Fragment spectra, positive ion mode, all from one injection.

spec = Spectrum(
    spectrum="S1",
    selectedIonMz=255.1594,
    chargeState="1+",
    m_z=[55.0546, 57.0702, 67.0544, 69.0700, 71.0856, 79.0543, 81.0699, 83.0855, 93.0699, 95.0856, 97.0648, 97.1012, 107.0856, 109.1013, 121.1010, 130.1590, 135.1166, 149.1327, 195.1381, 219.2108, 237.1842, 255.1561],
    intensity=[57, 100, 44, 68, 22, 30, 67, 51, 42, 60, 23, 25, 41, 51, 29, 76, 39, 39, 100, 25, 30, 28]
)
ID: The ion is C14H23O4+. Elutes at 2.8 min.
Annotated peaks: 55.0546: C4H7+ | 57.0702: C4H9+ | 67.0544: C5H7+ | 69.0700: C5H9+ | 71.0856: C5H11+ | 79.0543: C6H7+ | 81.0699: C6H9+ | 83.0855: C6H11+ | 93.0699: C7H9+ | 95.0856: C7H11+ | 97.0648: C6H9O+ | 97.1012: C7H13+ | 107.0856: C8H11+ | 109.1013: C8H13+ | 121.1010: C9H13+ | 135.1166: C10H15+ | 149.1327: C11H17+ | 195.1381: C12H19O2+ (C2H4O2 lost)

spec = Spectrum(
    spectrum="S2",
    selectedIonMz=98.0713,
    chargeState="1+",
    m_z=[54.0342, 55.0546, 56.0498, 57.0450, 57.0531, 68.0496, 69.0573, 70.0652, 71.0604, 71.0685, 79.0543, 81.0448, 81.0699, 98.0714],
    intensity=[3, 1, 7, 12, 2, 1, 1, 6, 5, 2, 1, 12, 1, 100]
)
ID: The ion is C4H8N3+. Elutes at 4.3 min.
Annotated peaks: 54.0342: C3H4N+ (CH4N2 lost) | 56.0498: C3H6N+ (CH2N2 lost) | 57.0450: C2H5N2+ (C2H3N lost) | 71.0604: C3H7N2+ (HCN lost) | 81.0448: C4H5N2+ (NH3 lost) | 98.0714: C4H8N3+ (precursor)

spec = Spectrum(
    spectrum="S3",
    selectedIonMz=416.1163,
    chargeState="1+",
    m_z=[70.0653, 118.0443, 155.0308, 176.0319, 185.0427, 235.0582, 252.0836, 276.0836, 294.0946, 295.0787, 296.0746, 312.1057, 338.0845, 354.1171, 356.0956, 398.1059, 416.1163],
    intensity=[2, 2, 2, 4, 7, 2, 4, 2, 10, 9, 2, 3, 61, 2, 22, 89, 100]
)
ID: Ion C15H23NNaO11+, likely [M+Na]+ of C15H23NO11; structure open. Elutes at 2.2 min.
Candidates for C15H23NO11 [M+Na]+, with the chance of each: CC(=O)NC1C(O)CC(O)(C(=O)O)OC1C(O)C(COC(C)=O)OC(C)=O, p=0.14 | CC(=O)NC1C(O)CC(O)(C(=O)O)OC1C(OC(C)=O)C(O)COC(C)=O, p=0.10 | none of these, p=0.76
Annotated peaks: 176.0319: C7H7NNaO3+ | 185.0427: C6H10NaO5+ | 294.0946: C12H17NNaO6+ | 295.0787: C12H16NaO7+ | 338.0845: C13H17NNaO8+ (C2H6O3 lost) | 356.0956: C13H19NNaO9+ (C2H4O2 lost) | 398.1059: C15H21NNaO10+ (H2O lost) | 416.1163: C15H23NNaO11+ (precursor)

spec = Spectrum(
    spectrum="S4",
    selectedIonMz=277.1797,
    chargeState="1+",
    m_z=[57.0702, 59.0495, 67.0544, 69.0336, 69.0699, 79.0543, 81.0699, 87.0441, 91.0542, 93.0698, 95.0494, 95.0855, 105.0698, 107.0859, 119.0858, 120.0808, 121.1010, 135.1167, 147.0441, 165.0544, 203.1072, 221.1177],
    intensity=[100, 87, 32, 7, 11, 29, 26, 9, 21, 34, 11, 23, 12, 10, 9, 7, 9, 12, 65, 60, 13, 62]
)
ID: The ion is C17H25O3+. Elutes at 3.0 min.
Annotated peaks: 57.0702: C4H9+ | 59.0495: C3H7O+ | 67.0544: C5H7+ | 69.0336: C4H5O+ | 69.0699: C5H9+ | 79.0543: C6H7+ | 81.0699: C6H9+ | 87.0441: C4H7O2+ | 91.0542: C7H7+ | 93.0698: C7H9+ | 95.0494: C6H7O+ | 95.0855: C7H11+ | 105.0698: C8H9+ | 107.0859: C8H11+ | 119.0858: C9H11+ | 121.1010: C9H13+ | 135.1167: C10H15+ | 147.0441: C9H7O2+ | 165.0544: C9H9O3+ | 203.1072: C13H15O2+ (C4H10O lost) | 221.1177: C13H17O3+ (C4H8 lost)

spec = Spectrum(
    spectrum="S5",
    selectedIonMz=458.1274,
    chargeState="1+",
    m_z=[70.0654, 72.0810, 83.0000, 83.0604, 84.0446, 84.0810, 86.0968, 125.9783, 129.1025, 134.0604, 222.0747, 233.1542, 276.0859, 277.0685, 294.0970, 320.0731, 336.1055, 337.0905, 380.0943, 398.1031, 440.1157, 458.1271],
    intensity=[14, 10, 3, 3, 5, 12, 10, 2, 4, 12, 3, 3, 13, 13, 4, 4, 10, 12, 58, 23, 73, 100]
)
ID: Ion C17H25NNaO12+, likely [M+Na]+ of C17H25NO12; structure open. Elutes at 2.3 min.
Candidates for C17H25NO12 [M+Na]+, with the chance of each: CC(=O)NC1C(OC(C)=O)CC(O)(C(=O)O)OC1C(O)C(COC(C)=O)OC(C)=O, p=0.11 | CC(=O)NC1C(OC(C)=O)CC(O)(C(=O)O)OC1C(OC(C)=O)C(O)COC(C)=O, p=0.07 | CC(=O)NC1C(O)CC(O)(C(=O)O)OC1C(OC(C)=O)C(COC(C)=O)OC(C)=O, p=0.06 | none of these, p=0.76
Annotated peaks: 70.0654: C4H8N+ | 72.0810: C4H10N+ | 84.0446: C4H6NO+ | 84.0810: C5H10N+ | 86.0968: C5H12N+ | 134.0604: C8H8NO+ | 222.0747: C9H13NNaO4+ | 233.1542: C15H21O2+ | 276.0859: C14H14NO5+ | 277.0685: C12H14NaO6+ | 294.0970: C14H16NO6+ | 336.1055: C14H19NNaO7+ | 337.0905: C14H18NaO8+ | 380.0943: C15H19NNaO9+ (C2H6O3 lost) | 440.1157: C17H23NNaO11+ (H2O lost) | 458.1271: C17H25NNaO12+ (precursor)

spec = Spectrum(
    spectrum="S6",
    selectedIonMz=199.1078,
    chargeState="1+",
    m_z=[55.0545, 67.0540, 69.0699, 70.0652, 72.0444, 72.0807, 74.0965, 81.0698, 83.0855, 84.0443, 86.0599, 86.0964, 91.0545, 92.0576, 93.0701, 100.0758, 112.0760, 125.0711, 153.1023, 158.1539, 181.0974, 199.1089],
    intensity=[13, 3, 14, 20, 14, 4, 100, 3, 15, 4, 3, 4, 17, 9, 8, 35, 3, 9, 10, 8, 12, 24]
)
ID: The ion is C9H15N2O3+. Elutes at 3.3 min.
Annotated peaks: 55.0545: C4H7+ | 69.0699: C5H9+ | 70.0652: C4H8N+ | 72.0444: C3H6NO+ | 72.0807: C4H10N+ | 74.0965: C4H12N+ | 83.0855: C6H11+ | 91.0545: C7H7+ | 93.0701: C7H9+ | 100.0758: C5H10NO+ (C4H5NO2 lost) | 125.0711: C6H9N2O+ (C3H6O2 lost) | 153.1023: C8H13N2O+ (CH2O2 lost) | 181.0974: C9H13N2O2+ (H2O lost) | 199.1089: C9H15N2O3+ (precursor)

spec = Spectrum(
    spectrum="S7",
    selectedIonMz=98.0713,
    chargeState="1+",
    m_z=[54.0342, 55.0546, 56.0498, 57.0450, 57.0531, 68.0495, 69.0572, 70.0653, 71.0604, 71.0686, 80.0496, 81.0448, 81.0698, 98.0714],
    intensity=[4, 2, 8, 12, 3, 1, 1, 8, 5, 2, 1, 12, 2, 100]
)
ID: The ion is C4H8N3+. Elutes at 3.8 min.
Annotated peaks: 54.0342: C3H4N+ (CH4N2 lost) | 56.0498: C3H6N+ (CH2N2 lost) | 57.0450: C2H5N2+ (C2H3N lost) | 71.0604: C3H7N2+ (HCN lost) | 81.0448: C4H5N2+ (NH3 lost) | 98.0714: C4H8N3+ (precursor)

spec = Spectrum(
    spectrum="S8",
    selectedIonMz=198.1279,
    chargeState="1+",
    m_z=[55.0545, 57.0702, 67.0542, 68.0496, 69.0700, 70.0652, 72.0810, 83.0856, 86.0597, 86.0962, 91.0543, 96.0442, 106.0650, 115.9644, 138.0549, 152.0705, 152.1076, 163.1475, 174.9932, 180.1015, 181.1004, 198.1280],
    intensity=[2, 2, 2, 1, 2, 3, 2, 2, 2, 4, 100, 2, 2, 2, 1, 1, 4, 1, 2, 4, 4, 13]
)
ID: The ion is C14H16N+. Likely class: Benzene and substituted derivatives. Elutes at 3.4 min.
Annotated peaks: 91.0543: C7H7+ | 181.1004: C14H13+ (NH3 lost) | 198.1280: C14H16N+ (precursor)

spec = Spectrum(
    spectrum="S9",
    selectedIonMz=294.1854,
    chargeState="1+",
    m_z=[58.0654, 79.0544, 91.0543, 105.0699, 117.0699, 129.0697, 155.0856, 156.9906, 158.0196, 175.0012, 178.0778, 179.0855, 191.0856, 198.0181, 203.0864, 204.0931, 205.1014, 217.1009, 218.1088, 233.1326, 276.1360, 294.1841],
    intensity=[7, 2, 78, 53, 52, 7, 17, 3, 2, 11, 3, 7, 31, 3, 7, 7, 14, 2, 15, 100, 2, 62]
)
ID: The ion is C20H24NO+. Likely class: Dibenzocycloheptenes. Elutes at 2.6 min.
Annotated peaks: 58.0654: C3H8N+ | 91.0543: C7H7+ | 105.0699: C8H9+ | 117.0699: C9H9+ | 129.0697: C10H9+ | 155.0856: C12H11+ | 179.0855: C14H11+ | 191.0856: C15H11+ | 205.1014: C16H13+ (C4H11NO lost) | 218.1088: C17H14+• | 233.1326: C18H17+ (C2H7NO lost) | 294.1841: C20H24NO+ (precursor)

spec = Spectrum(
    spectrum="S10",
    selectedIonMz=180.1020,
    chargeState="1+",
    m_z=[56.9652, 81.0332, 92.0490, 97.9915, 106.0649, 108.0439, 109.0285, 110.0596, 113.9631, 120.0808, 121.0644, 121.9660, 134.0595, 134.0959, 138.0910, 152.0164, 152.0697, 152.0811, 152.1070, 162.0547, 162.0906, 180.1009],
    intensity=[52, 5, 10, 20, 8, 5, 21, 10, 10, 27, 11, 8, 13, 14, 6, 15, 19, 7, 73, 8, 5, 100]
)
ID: The ion is C10H14NO2+. May be an in-source fragment. Elutes at 2.9 min.
Annotated peaks: 81.0332: C5H5O+ (C5H9NO lost) | 92.0490: C6H6N+ (C4H8O2 lost) | 106.0649: C7H8N+ (C3H6O2 lost) | 108.0439: C6H6NO+ (C4H8O lost) | 109.0285: C6H5O2+ (C4H9N lost) | 110.0596: C6H8NO+ (C4H6O lost) | 120.0808: C8H10N+ (C2H4O2 lost) | 121.0644: C8H9O+ (C2H5NO lost) | 134.0595: C8H8NO+ (C2H6O lost) | 134.0959: C9H12N+ (CH2O2 lost) | 138.0910: C8H12NO+ (C2H2O lost) | 152.0697: C8H10NO2+ (C2H4 lost) | 152.1070: C9H14NO+ (CO lost) | 162.0906: C10H12NO+ (H2O lost) | 180.1009: C10H14NO2+ (precursor)

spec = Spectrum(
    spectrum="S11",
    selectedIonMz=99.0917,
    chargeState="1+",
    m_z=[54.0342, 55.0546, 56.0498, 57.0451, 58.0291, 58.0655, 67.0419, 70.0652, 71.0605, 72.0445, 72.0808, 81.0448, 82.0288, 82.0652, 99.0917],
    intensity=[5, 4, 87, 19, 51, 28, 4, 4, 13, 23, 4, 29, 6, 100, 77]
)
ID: The ion is C5H11N2+. Elutes at 4.0 min.
Annotated peaks: 54.0342: C3H4N+ (C2H7N lost) | 56.0498: C3H6N+ (C2H5N lost) | 57.0451: C2H5N2+ (C3H6 lost) | 58.0655: C3H8N+ (C2H3N lost) | 70.0652: C4H8N+ (CH3N lost) | 71.0605: C3H7N2+ (C2H4 lost) | 82.0652: C5H8N+ (NH3 lost) | 99.0917: C5H11N2+ (precursor)

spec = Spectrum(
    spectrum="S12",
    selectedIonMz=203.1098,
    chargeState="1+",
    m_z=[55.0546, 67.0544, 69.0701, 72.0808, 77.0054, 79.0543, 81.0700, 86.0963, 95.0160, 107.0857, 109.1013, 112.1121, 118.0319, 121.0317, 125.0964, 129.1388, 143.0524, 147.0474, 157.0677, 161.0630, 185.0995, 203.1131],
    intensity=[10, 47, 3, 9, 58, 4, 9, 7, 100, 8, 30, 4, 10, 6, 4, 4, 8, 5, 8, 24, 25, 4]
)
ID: The ion is C10H19O2S+. Elutes at 2.3 min.
Annotated peaks: 55.0546: C4H7+ | 67.0544: C5H7+ | 77.0054: C2H5OS+ | 81.0700: C6H9+ | 95.0160: C2H7O2S+ | 107.0857: C8H11+ (C2H8O2S lost) | 109.1013: C8H13+ (C2H6O2S lost) | 121.0317: C4H9O2S+ (C6H10 lost) | 125.0964: C8H13O+ (C2H6OS lost) | 143.0524: C7H11OS+ (C3H8O lost) | 147.0474: C6H11O2S+ (C4H8 lost) | 157.0677: C8H13OS+ (C2H6O lost) | 161.0630: C7H13O2S+ (C3H6 lost) | 185.0995: C10H17OS+ (H2O lost)

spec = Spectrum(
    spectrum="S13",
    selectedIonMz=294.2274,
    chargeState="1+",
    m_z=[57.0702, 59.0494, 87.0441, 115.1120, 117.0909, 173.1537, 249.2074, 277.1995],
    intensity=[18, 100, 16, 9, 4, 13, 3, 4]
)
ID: Ion C14H32NO5+, likely [M+NH4]+ of C14H28O5; structure open. Elutes at 2.9 min.
Annotated peaks: 57.0702: C4H9+ | 59.0494: C3H7O+ | 87.0441: C4H7O2+ | 115.1120: C7H15O+ | 173.1537: C10H21O2+

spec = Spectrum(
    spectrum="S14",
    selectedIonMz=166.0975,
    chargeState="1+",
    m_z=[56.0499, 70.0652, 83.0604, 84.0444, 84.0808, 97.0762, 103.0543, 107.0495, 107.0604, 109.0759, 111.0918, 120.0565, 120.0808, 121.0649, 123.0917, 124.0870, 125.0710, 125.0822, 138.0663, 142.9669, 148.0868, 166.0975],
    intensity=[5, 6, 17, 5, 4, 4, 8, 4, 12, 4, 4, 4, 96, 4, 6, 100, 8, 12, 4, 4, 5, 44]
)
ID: The ion is C8H12N3O+. Elutes at 4.2 min.
Annotated peaks: 56.0499: C3H6N+ | 70.0652: C4H8N+ (C4H4N2O lost) | 83.0604: C4H7N2+ (C4H5NO lost) | 84.0444: C4H6NO+ (C4H6N2 lost) | 84.0808: C5H10N+ (C3H2N2O lost) | 97.0762: C5H9N2+ (C3H3NO lost) | 107.0495: C7H7O+ (CH5N3 lost) | 107.0604: C6H7N2+ (C2H5NO lost) | 109.0759: C6H9N2+ (C2H3NO lost) | 111.0918: C6H11N2+ (C2HNO lost) | 120.0565: C6H6N3+ (C2H6O lost) | 123.0917: C7H11N2+ (HNCO lost) | 124.0870: C6H10N3+ (C2H2O lost) | 125.0710: C6H9N2O+ (C2H3N lost) | 148.0868: C8H10N3+ (H2O lost) | 166.0975: C8H12N3O+ (precursor)

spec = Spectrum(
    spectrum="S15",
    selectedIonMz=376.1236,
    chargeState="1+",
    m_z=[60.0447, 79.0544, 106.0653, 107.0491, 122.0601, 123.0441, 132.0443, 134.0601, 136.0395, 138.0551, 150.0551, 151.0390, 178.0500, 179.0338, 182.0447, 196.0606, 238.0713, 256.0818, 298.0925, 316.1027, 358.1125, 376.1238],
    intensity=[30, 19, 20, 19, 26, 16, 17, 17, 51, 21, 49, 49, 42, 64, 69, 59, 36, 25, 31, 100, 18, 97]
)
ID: The ion is C15H22NO10+. Elutes at 2.2 min.
Annotated peaks: 60.0447: C2H6NO+ | 79.0544: C6H7+ | 106.0653: C7H8N+ | 107.0491: C7H7O+ | 122.0601: C7H8NO+ | 123.0441: C7H7O2+ | 132.0443: C8H6NO+ | 134.0601: C8H8NO+ | 136.0395: C7H6NO2+ | 138.0551: C7H8NO2+ | 150.0551: C8H8NO2+ | 151.0390: C8H7O3+ | 178.0500: C9H8NO3+ | 179.0338: C9H7O4+ | 182.0447: C8H8NO4+ | 196.0606: C9H10NO4+ | 238.0713: C11H12NO5+ | 256.0818: C11H14NO6+ | 298.0925: C13H16NO7+ (C2H6O3 lost) | 316.1027: C13H18NO8+ (C2H4O2 lost) | 358.1125: C15H20NO9+ (H2O lost) | 376.1238: C15H22NO10+ (precursor)

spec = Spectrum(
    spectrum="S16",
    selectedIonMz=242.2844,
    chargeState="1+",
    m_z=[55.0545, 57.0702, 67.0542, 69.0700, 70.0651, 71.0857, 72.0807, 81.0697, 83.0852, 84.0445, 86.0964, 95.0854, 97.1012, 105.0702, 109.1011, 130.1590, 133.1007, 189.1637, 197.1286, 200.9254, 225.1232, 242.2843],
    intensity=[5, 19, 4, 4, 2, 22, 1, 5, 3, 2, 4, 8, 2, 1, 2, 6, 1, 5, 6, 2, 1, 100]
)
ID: The ion is C16H36N+. Elutes at 2.8 min.
Annotated peaks: 55.0545: C4H7+ | 57.0702: C4H9+ | 69.0700: C5H9+ | 71.0857: C5H11+ | 72.0807: C4H10N+ | 83.0852: C6H11+ | 86.0964: C5H12N+ | 97.1012: C7H13+ | 130.1590: C8H20N+ | 242.2843: C16H36N+ (precursor)

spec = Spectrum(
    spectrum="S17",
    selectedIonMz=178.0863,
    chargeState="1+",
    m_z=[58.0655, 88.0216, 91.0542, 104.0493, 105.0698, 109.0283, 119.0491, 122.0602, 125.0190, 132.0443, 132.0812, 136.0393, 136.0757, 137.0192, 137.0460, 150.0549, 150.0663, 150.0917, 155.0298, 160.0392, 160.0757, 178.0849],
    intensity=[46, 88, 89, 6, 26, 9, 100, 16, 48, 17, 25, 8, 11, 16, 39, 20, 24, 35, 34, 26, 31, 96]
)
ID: The ion is C10H12NO2+. Elutes at 2.7 min.
Candidates, with the chance of each: N-Acetyldopamine, CC(=O)NCCc1ccc(O)c(O)c1 as [M+H-H2O]+, p=0.13 | CN1CC23CC1C=CC2=CC(=O)O3 as [M+H]+, p=0.03 | none of these, p=0.84
Annotated peaks: 58.0655: C3H8N+ | 91.0542: C7H7+ (C3H5NO2 lost) | 104.0493: C7H6N+ (C3H6O2 lost) | 105.0698: C8H9+ (C2H3NO2 lost) | 109.0283: C6H5O2+ (C4H7N lost) | 119.0491: C8H7O+ (C2H5NO lost) | 122.0602: C7H8NO+ (C3H4O lost) | 132.0443: C8H6NO+ (C2H6O lost) | 132.0812: C9H10N+ (CH2O2 lost) | 136.0393: C7H6NO2+ (C3H6 lost) | 136.0757: C8H10NO+ (C2H2O lost) | 150.0549: C8H8NO2+ (C2H4 lost) | 150.0917: C9H12NO+ (CO lost) | 160.0757: C10H10NO+ (H2O lost) | 178.0849: C10H12NO2+ (precursor)

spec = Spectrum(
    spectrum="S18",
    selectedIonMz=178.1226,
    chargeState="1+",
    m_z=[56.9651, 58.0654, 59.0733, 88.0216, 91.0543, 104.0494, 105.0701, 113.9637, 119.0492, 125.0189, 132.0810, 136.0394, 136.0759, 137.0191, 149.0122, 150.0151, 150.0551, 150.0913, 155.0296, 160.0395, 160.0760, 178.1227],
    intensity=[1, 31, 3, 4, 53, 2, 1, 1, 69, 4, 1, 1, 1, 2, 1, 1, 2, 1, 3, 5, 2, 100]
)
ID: The ion is C11H16NO+. Elutes at 2.1 min.
Candidates for C11H16NO [M]+, with the chance of each: trimethyl(phenacyl)azanium, C[N+](C)(C)CC(=O)c1ccccc1, p=0.50 | none of these, p=0.50
Annotated peaks: 58.0654: C3H8N+ | 91.0543: C7H7+ (C4H9NO lost) | 119.0492: C8H7O+ (C3H9N lost) | 178.1227: C11H16NO+ (precursor)

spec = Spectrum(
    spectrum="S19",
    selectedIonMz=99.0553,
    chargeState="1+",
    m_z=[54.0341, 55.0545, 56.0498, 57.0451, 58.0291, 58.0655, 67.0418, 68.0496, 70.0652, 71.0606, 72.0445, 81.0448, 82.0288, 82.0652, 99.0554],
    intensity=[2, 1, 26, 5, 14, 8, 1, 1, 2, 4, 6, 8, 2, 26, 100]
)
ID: The ion is C4H7N2O+. Elutes at 3.9 min.
Annotated peaks: 54.0341: C3H4N+ (CH3NO lost) | 56.0498: C3H6N+ (HNCO lost) | 57.0451: C2H5N2+ (C2H2O lost) | 58.0291: C2H4NO+ (C2H3N lost) | 71.0606: C3H7N2+ (CO lost) | 72.0445: C3H6NO+ (HCN lost) | 81.0448: C4H5N2+ (H2O lost) | 82.0288: C4H4NO+ (NH3 lost) | 99.0554: C4H7N2O+ (precursor)

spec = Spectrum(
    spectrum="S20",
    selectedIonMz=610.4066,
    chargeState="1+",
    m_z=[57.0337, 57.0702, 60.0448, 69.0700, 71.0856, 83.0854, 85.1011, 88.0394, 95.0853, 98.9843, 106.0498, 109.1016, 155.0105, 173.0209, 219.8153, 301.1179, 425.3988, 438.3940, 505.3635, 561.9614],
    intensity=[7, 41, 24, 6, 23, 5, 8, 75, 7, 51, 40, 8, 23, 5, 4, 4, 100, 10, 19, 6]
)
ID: Lipid LPS 24:0 (C30H60NO9P, [M+H]+); chains and positions are not fixed. Elutes at 3.2 min.
Annotated peaks: 57.0337: C3H5O+ | 57.0702: C4H9+ | 60.0448: C2H6NO+ | 69.0700: C5H9+ | 71.0856: C5H11+ | 83.0854: C6H11+ | 85.1011: C6H13+ | 88.0394: C3H6NO2+ | 95.0853: C7H11+ | 98.9843: H4O4P+ | 106.0498: C3H8NO3+ | 109.1016: C8H13+ | 155.0105: C3H8O5P+ | 173.0209: C3H10O6P+ | 425.3988: C27H53O3+ | 438.3940: C27H52NO3+

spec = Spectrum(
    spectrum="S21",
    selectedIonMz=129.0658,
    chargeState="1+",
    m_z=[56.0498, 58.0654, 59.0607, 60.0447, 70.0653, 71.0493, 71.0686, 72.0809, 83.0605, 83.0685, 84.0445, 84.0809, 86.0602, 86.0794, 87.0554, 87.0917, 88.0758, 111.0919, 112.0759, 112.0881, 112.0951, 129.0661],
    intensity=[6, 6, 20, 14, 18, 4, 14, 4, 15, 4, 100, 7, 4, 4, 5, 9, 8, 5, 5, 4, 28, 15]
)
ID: The ion is C5H9N2O2+. Likely class: Carboxylic acids and derivatives. Elutes at 4.7 min.
Candidates for C5H10N2O3 [M+H-H2O]+, with the chance of each: Glutamine, NC(=O)CCC(N)C(=O)O, p=0.31 | 2-acetamido-3-aminopropanoic acid, CC(=O)NC(CN)C(=O)O, p=0.14 | CC(=O)NCC(N)C(=O)O, p=0.06 | none of these, p=0.49
Annotated peaks: 56.0498: C3H6N+ (C2H3NO2 lost) | 58.0654: C3H8N+ (C2HNO2 lost) | 59.0607: C2H7N2+ (C3H2O2 lost) | 60.0447: C2H6NO+ (C3H3NO lost) | 70.0653: C4H8N+ (CHNO2 lost) | 83.0605: C4H7N2+ (CH2O2 lost) | 84.0445: C4H6NO+ (CH3NO lost) | 86.0602: C4H8NO+ (HNCO lost) | 87.0554: C3H7N2O+ (C2H2O lost) | 129.0661: C5H9N2O2+ (precursor)

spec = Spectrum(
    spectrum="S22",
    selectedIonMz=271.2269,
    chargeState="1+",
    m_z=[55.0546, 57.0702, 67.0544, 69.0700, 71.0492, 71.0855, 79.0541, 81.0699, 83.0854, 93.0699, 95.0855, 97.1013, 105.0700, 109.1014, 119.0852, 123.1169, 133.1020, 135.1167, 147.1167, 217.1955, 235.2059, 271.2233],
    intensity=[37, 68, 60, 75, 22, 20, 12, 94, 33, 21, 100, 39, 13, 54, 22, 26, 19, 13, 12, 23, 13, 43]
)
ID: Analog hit: MG 18:1 | [M+H-H2O]+ | delta -68.0626 | -C5H8. That gives C16H31O3+. The scaffold is a hypothesis. Elutes at 2.1 min.
Annotated peaks: 55.0546: C4H7+ | 57.0702: C4H9+ | 67.0544: C5H7+ | 69.0700: C5H9+ | 71.0492: C4H7O+ | 71.0855: C5H11+ | 79.0541: C6H7+ | 81.0699: C6H9+ | 83.0854: C6H11+ | 93.0699: C7H9+ | 95.0855: C7H11+ | 97.1013: C7H13+ | 105.0700: C8H9+ | 109.1014: C8H13+ | 123.1169: C9H15+ | 133.1020: C10H13+ | 135.1167: C10H15+

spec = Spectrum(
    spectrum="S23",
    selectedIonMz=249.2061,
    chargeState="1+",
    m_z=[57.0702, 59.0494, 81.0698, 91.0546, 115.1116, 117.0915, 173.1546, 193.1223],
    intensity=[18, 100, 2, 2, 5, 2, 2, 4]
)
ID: Ion C13H29O4+, likely [M+H]+ of C13H28O4; structure open. Likely class: Organooxygen compounds. Elutes at 2.8 min.
Candidates for C13H28O4 [M+H]+, with the chance of each: Tri(propylene glycol) butyl ether, CCCCOCC(C)OCC(C)OCC(C)O, p=0.11 | 2-[2-(2-butoxypropoxy)propoxy]propan-1-ol, CCCCOC(C)COC(C)COC(C)CO, p=0.04 | 3-[3-(3-butoxypropoxy)propoxy]propan-1-ol, CCCCOCCCOCCCOCCCO, p=0.03 | none of these, p=0.82
Annotated peaks: 57.0702: C4H9+ | 59.0494: C3H7O+ | 115.1116: C7H15O+

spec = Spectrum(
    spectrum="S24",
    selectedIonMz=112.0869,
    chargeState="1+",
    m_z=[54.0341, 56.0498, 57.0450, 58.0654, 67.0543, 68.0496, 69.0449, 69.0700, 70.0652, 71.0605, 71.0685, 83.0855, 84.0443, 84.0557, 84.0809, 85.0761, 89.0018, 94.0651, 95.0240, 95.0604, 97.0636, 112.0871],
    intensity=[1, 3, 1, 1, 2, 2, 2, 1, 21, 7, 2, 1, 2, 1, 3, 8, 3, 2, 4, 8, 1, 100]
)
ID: The ion is C5H10N3+. Elutes at 3.5 min.
Annotated peaks: 54.0341: C3H4N+ (C2H6N2 lost) | 56.0498: C3H6N+ (C2H4N2 lost) | 57.0450: C2H5N2+ (C3H5N lost) | 58.0654: C3H8N+ (C2H2N2 lost) | 68.0496: C4H6N+ (CH4N2 lost) | 69.0449: C3H5N2+ (C2H5N lost) | 70.0652: C4H8N+ (CH2N2 lost) | 71.0605: C3H7N2+ (C2H3N lost) | 84.0557: C3H6N3+ (C2H4 lost) | 85.0761: C4H9N2+ (HCN lost) | 95.0604: C5H7N2+ (NH3 lost) | 112.0871: C5H10N3+ (precursor)

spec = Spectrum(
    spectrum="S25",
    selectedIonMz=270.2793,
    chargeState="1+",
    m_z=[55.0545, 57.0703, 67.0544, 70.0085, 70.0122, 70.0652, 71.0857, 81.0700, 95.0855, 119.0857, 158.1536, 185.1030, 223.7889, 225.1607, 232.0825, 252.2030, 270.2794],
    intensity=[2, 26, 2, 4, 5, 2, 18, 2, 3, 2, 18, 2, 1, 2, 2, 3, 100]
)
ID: Ion C17H36NO+, likely [M+H]+ of C17H35NO; structure open. Elutes at 3.3 min.
Candidates for C17H35NO [M+H]+, with the chance of each: N,N-bis(2-ethylhexyl)formamide, CCCCC(CC)CN(C=O)CC(CC)CCCC, p=0.28 | N,N-dioctylformamide, CCCCCCCCN(C=O)CCCCCCCC, p=0.06 | N-octylnonanamide, CCCCCCCCNC(=O)CCCCCCCC, p=0.04 | none of these, p=0.62
Annotated peaks: 55.0545: C4H7+ | 57.0703: C4H9+ | 67.0544: C5H7+ | 70.0652: C4H8N+ | 71.0857: C5H11+ | 81.0700: C6H9+ | 95.0855: C7H11+ | 158.1536: C9H20NO+ | 270.2794: C17H36NO+ (precursor)

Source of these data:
Instrument: Q Exactive
Method: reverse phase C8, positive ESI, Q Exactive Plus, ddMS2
Run type: blank
Data set: Mice GIMap Large-Intestine Positive
MassIVE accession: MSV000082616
